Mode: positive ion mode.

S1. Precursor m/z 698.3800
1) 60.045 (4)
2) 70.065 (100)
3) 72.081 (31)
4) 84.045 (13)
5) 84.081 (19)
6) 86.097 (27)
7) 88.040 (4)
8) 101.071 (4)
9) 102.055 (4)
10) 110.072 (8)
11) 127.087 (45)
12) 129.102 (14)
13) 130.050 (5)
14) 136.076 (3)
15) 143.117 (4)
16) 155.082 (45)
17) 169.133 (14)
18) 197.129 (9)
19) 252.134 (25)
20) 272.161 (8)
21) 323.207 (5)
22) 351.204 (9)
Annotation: Level 4: C30H51N9O10 | [M+H]+. RT = 2.8 min.
Peak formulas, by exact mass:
  60.045 C2H6NO+
  70.065 C4H8N+
  72.081 C4H10N+
  84.045 C4H6NO+
  84.081 C5H10N+
  86.097 C5H12N+
  88.040 C3H6NO2+
  102.055 C4H8NO2+
  110.072 C5H8N3+
  127.087 C6H11N2O+
  129.102 C6H13N2O+
  130.050 C5H8NO3+
  155.082 C7H11N2O2+
  169.133 C9H17N2O+
  197.129 C10H17N2O2+
  252.134 C12H18N3O3+
  323.207 C15H31O7+

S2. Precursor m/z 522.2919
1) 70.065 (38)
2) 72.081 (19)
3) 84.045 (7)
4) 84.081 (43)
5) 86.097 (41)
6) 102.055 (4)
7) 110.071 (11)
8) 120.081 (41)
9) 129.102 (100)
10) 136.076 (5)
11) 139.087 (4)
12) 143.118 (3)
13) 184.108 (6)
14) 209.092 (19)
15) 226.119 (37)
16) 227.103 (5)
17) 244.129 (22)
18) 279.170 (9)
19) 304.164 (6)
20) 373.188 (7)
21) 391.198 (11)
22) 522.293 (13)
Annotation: Likely formula C25H39N5O7 ([M+H]+, ion C25H40N5O7+). Likely class: Polypeptides. Confidence 0.96. RT = 3.1 min.
Structure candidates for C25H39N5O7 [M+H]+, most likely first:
  CC(C)CC(NC(=O)C(Cc1ccccc1)NC(=O)C(CCCCN)NC(=O)C(N)CC(=O)O)C(=O)O (in silico) 5%
  CCC(C)C(NC(=O)C(Cc1ccccc1)NC(=O)C(CCCCN)NC(=O)C(N)CC(=O)O)C(=O)O (in silico) 5%
  something else 90%
Peak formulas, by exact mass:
  70.065 C4H8N+
  72.081 C4H10N+
  84.045 C4H6NO+
  84.081 C5H10N+
  86.097 C5H12N+
  102.055 C4H8NO2+
  110.071 C5H8N3+
  120.081 C8H10N+
  129.102 C6H13N2O+
  136.076 C8H10NO+
  184.108 C8H14N3O2+
  209.092 C10H13N2O3+
  226.119 C10H16N3O3+
  227.103 C10H15N2O4+
  244.129 C10H18N3O4+
  279.170 C15H23N2O3+
  373.188 C19H25N4O4+
  391.198 C19H27N4O5+
  522.293 C25H40N5O7+ precursor

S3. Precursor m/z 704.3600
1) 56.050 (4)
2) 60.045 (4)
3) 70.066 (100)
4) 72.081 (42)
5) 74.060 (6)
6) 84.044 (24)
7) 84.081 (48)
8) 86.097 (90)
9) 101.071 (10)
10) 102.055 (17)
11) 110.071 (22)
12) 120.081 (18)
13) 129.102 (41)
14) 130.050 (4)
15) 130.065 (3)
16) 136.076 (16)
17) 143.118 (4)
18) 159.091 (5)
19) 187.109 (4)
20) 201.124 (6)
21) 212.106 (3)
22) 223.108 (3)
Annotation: Ion formula C33H50N7O10+; adduct and structure open. Likely class: Polypeptides. Confidence 0.97. RT = 3.4 min.
Peak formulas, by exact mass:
  60.045 C2H6NO+
  70.066 C4H8N+
  72.081 C4H10N+
  74.060 C3H8NO+
  84.044 C4H6NO+
  84.081 C5H10N+
  86.097 C5H12N+
  101.071 C4H9N2O+
  102.055 C4H8NO2+
  110.071 C5H8N3+
  120.081 C8H10N+
  129.102 C6H13N2O+
  130.050 C5H8NO3+
  136.076 C8H10NO+
  143.118 C7H15N2O+
  159.091 C10H11N2+
  201.124 C9H17N2O3+

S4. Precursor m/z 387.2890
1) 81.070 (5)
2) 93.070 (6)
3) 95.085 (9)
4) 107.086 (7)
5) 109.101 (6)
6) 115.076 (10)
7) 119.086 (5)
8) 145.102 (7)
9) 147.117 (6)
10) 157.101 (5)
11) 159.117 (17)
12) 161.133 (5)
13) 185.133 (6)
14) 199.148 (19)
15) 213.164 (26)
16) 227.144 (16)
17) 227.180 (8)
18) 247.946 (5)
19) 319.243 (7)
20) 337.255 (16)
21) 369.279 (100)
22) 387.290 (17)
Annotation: C25H42O5, seen as [M+H-2H2O]+; assigned to Cholic Acid, Methyl Ester, COC(=O)CCC(C)C1CCC2C3C(O)CC4CC(O)CCC4(C)C3CC(O)C12C. Likely class: Steroids and steroid derivatives. Confidence 0.92. RT = 5.6 min.
Structure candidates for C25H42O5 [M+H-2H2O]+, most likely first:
  Cholic Acid, Methyl Ester, COC(=O)CCC(C)C1CCC2C3C(O)CC4CC(O)CCC4(C)C3CC(O)C12C 92%
  something else 8%
Peak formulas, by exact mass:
  81.070 C6H9+
  93.070 C7H9+
  95.085 C7H11+
  107.086 C8H11+
  109.101 C8H13+
  115.076 C6H11O2+ from *C(C)CCC(=O)OC
  119.086 C9H11+
  145.102 C11H13+
  147.117 C11H15+
  157.101 C12H13+
  159.117 C12H15+
  161.133 C12H17+
  185.133 C14H17+
  199.148 C15H19+
  213.164 C16H21+
  227.144 C16H19O+
  227.180 C17H23+
  319.243 C24H31+ (loss of CH8O3)
  369.279 C25H37O2+ (loss of H2O)
  387.290 C25H39O3+ precursor

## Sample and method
Source: Mus musculus
Mass spectrometer: Q Exactive
Material: duodenum
Method: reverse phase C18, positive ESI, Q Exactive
Extract: methanol-water (1:1)
Study: ABX 3D Mouse Plates 1-16
Accession: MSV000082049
